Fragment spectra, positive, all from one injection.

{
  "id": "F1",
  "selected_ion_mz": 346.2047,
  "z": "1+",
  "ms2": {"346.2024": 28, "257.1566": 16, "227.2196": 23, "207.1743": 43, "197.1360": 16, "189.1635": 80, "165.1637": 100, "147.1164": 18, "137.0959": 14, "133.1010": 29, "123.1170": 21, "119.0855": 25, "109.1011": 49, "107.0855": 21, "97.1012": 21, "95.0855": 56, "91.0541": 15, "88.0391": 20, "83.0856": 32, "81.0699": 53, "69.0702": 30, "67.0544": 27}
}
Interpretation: Peaks explained: 207.1743 C14H23O+, 189.1635 C14H21+, 165.1637 C12H21+, 109.1011 C8H13+, 95.0855 C7H11+, 81.0699 C6H9+. The ion is C17H32NO4S+. (p = 0.97). tR 301 s.

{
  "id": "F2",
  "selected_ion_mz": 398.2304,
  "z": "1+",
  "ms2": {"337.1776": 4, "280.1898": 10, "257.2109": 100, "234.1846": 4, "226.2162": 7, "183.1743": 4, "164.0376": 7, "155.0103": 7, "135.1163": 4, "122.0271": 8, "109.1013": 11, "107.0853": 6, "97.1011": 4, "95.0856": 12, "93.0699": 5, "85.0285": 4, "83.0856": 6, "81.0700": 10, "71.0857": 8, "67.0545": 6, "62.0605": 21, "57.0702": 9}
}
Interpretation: Fragments: 257.2109 C15H29O3+, 62.0605 C2H8NO+. LPE 12:0, C17H36NO7P, [M+H]+; lysophosphatidylethanolamine by its class-specific fragments. tR 302 s.

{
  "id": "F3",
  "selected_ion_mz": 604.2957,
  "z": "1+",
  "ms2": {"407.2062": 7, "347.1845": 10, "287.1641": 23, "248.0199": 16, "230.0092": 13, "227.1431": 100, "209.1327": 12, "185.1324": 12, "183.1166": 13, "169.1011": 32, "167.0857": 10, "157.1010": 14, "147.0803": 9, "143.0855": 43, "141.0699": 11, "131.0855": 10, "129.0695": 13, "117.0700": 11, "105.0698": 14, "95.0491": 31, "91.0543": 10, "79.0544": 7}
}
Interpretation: Main product ions: 227.1431 C16H19O+, 143.0855 C11H11+. Ion C28H46NO13+, likely [M+NH4]+ of C28H42O13; structure open. (p = 0.99). tR 304 s.

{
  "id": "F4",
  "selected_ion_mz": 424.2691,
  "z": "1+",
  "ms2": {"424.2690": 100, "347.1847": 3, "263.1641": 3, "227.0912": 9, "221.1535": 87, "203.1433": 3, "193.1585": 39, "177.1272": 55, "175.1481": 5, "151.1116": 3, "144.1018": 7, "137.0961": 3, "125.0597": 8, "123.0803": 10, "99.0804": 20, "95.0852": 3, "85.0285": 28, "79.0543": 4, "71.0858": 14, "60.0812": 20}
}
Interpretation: Main product ions: 221.1535 C14H21O2+, 193.1585 C13H21O+, 177.1272 C12H17O+, 85.0285 C4H5O2+. The ion is C23H38NO6+. Likely class: Fatty Acyls. (p = 0.96). tR 305 s.

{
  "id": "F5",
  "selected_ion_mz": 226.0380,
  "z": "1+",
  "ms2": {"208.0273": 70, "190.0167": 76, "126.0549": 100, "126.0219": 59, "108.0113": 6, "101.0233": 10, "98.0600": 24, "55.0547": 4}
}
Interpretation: Assigned ions: 208.0273 C6H10NO5S+, 190.0167 C6H8NO4S+, 126.0549 C6H8NO2+. The ion is C6H12NO6S+. (p = 1.00). tR 307 s.

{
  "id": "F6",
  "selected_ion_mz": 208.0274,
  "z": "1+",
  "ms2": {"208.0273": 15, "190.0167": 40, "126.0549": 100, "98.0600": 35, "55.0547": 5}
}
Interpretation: Fragments: 190.0167 C6H8NO4S+, 126.0549 C6H8NO2+, 98.0600 C5H8NO+, 55.0547 C4H7+. The ion is C6H10NO5S+. Likely class: Organic sulfonic acids and derivatives. (p = 1.00). tR 307 s.

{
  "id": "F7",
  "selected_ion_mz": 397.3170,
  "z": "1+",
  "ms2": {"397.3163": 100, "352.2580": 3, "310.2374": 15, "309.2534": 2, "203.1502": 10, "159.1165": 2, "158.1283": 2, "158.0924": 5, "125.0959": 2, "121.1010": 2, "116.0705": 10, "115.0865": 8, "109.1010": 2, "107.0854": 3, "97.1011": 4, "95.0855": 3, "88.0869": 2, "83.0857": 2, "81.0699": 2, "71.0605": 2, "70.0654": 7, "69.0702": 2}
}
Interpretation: Assigned ions: 310.2374 C18H32NO3+, 203.1502 C8H19N4O2+, 158.0924 C6H12N3O2+, 116.0705 C5H10NO2+, 115.0865 C5H11N2O+, 70.0654 C4H8N+. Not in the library, but it fragments like FA 13:1 amide of arginine offset by +28.0313 = +C2H4. Formula C21H40N4O3, [M+H]+. The formula is firmer than the structure. tR 307 s.

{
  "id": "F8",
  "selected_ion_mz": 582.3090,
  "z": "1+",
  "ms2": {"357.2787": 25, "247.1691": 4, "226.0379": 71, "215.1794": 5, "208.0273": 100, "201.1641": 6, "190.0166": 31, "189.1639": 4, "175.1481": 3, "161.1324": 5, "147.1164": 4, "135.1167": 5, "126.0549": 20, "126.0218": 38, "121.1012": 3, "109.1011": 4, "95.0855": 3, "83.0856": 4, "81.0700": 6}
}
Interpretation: Fragment formulas: 226.0379 C6H12NO6S+, 208.0273 C6H10NO5S+, 190.0166 C6H8NO4S+, 126.0218 C2H8NO3S+. The ion is C30H48NO8S+. (p = 0.96). tR 308 s.

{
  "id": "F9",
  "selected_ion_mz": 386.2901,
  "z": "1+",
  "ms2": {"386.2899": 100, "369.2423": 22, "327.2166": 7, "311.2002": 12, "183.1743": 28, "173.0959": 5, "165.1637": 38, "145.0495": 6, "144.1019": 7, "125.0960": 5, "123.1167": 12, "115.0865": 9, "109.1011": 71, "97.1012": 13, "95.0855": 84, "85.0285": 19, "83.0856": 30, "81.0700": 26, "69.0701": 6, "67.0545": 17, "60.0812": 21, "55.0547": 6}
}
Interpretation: Assigned ions: 165.1637 C12H21+, 109.1011 C8H13+, 95.0855 C7H11+. The ion is C21H40NO5+. (p = 1.00). tR 311 s.

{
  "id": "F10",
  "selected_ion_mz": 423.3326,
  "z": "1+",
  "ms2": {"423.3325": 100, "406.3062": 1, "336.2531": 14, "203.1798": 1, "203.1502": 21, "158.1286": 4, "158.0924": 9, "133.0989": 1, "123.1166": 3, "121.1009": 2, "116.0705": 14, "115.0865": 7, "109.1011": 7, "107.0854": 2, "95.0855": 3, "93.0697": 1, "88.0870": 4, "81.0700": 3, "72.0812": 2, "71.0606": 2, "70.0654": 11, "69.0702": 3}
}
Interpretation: Main product ions: 336.2531 C20H34NO3+, 203.1502 C8H19N4O2+, 158.0924 C6H12N3O2+, 116.0705 C5H10NO2+, 115.0865 C5H11N2O+, 70.0654 C4H8N+. Ion C23H43N4O3+, likely [M+H]+ of C23H42N4O3; structure open. (p = 0.93). tR 311 s.

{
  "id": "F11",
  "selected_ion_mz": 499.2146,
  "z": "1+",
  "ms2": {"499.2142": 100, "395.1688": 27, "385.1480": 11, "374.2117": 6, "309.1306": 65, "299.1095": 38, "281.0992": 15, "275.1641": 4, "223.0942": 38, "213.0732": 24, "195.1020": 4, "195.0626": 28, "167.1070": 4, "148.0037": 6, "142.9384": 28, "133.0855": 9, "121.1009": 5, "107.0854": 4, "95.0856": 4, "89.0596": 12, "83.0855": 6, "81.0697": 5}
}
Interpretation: Fragments: 309.1306 C14H22NaO6+, 299.1095 C12H20NaO7+, 223.0942 C10H16NaO4+, 195.0626 C8H12NaO4+. Ion C22H36NaO11+, likely [M+Na]+ of C22H36O11; structure open. Likely class: Carboxylic acids and derivatives. (p = 0.94). tR 313 s.
Chance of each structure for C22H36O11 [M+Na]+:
- CCOC(=O)CC(C)OC(=O)CC(C)OC(=O)CC(C)OC(=O)CC(C)OC(=O)CC(C)O (in silico), p=0.20
- not listed, p=0.80

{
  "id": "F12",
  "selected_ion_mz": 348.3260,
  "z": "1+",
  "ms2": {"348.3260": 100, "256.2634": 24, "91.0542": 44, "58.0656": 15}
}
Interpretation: Main product ions: 256.2634 C16H34NO+, 91.0542 C7H7+. The ion is C23H42NO+. Likely class: Benzene and substituted derivatives. (p = 1.00). tR 314 s.

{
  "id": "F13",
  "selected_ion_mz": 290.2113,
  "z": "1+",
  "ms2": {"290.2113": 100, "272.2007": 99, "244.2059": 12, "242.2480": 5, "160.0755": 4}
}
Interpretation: Assigned ions: 272.2007 C18H26NO+, 244.2059 C17H26N+, 160.0755 C10H10NO+. The ion is C18H28NO2+. (p = 1.00). tR 315 s.

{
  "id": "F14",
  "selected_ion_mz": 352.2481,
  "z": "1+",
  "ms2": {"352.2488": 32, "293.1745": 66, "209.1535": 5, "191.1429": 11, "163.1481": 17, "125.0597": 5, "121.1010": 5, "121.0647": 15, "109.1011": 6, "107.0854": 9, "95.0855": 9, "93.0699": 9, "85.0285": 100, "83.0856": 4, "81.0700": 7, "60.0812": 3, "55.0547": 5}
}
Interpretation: Fragment formulas: 293.1745 C17H25O4+, 163.1481 C12H19+, 121.0647 C8H9O+, 85.0285 C4H5O2+. CAR 13:3, C20H33NO4, [M+H]+; acylcarnitine by its class-specific fragments. tR 317 s.

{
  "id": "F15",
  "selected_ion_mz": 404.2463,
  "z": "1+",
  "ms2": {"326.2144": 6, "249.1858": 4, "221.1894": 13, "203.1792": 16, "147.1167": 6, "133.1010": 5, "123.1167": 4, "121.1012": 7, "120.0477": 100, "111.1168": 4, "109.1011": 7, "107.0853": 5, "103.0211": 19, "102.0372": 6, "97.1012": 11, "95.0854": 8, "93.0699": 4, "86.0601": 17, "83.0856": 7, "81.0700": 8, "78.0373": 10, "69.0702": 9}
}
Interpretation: Ion formula probably C20H38NO5S+. (p = 0.78). tR 317 s.

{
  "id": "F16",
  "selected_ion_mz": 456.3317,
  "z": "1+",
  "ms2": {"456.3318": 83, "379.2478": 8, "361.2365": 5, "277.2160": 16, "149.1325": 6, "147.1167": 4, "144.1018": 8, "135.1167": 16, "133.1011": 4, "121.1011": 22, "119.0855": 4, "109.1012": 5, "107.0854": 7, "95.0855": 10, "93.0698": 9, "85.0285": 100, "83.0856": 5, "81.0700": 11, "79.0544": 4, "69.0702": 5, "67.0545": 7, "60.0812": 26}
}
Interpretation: Fragment formulas: 85.0285 C4H5O2+, 60.0812 C3H10N+. Level 3: CAR 18:2;O2 | C25H45NO6 | [M+H]+. tR 318 s.

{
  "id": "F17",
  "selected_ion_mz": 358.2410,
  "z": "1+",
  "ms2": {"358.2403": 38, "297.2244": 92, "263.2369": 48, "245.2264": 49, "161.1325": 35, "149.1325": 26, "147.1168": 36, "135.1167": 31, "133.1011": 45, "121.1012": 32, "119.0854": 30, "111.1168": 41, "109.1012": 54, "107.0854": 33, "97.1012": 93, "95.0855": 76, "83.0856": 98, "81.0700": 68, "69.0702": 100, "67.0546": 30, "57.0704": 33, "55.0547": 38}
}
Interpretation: Main product ions: 83.0856 C6H11+, 69.0702 C5H9+. Best formula C19H35NO3S as [M+H]+; not identified further. tR 320 s.

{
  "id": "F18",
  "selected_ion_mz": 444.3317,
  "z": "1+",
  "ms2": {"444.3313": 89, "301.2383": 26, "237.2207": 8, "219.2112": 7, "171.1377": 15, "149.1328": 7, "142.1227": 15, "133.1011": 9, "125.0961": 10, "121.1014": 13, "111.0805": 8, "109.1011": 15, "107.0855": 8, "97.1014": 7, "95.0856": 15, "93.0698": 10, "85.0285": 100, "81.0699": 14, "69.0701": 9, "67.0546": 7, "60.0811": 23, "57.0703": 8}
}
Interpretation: Main product ions: 85.0285 C4H5O2+, 60.0811 C3H10N+. Lipid: CAR 17:1;O2 (C24H45NO6, [M+H]+). tR 320 s.

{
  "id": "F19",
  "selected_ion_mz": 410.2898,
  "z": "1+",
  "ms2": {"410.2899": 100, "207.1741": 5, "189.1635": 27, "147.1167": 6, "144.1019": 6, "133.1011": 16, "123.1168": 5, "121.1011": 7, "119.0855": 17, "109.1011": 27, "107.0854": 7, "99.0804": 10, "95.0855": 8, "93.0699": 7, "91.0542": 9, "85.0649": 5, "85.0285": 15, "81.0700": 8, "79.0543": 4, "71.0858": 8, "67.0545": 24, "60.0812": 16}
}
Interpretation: Fragments: 189.1635 C14H21+, 119.0855 C9H11+, 109.1011 C8H13+, 67.0545 C5H7+. Fragments are those of a acylcarnitine. Mass fits CAR 16:3;O, C23H39NO5, as [M+H]+. Only the carbons, unsaturation and extra oxygens of the chain are known. tR 322 s.

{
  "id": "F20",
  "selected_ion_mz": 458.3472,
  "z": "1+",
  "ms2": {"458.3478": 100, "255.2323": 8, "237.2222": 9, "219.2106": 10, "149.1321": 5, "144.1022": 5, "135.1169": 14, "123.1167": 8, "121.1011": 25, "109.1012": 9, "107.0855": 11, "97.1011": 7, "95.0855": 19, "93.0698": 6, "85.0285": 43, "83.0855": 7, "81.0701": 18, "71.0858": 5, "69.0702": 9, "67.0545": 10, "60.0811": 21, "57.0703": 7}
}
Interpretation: Peaks explained: 121.1011 C9H13+, 85.0285 C4H5O2+, 60.0811 C3H10N+. Lipid: CAR 18:1;O2 (C25H47NO6, [M+H]+). tR 323 s.

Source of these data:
Source given for the study: environmental samples
Mass spectrometer: Q Exactive
Method: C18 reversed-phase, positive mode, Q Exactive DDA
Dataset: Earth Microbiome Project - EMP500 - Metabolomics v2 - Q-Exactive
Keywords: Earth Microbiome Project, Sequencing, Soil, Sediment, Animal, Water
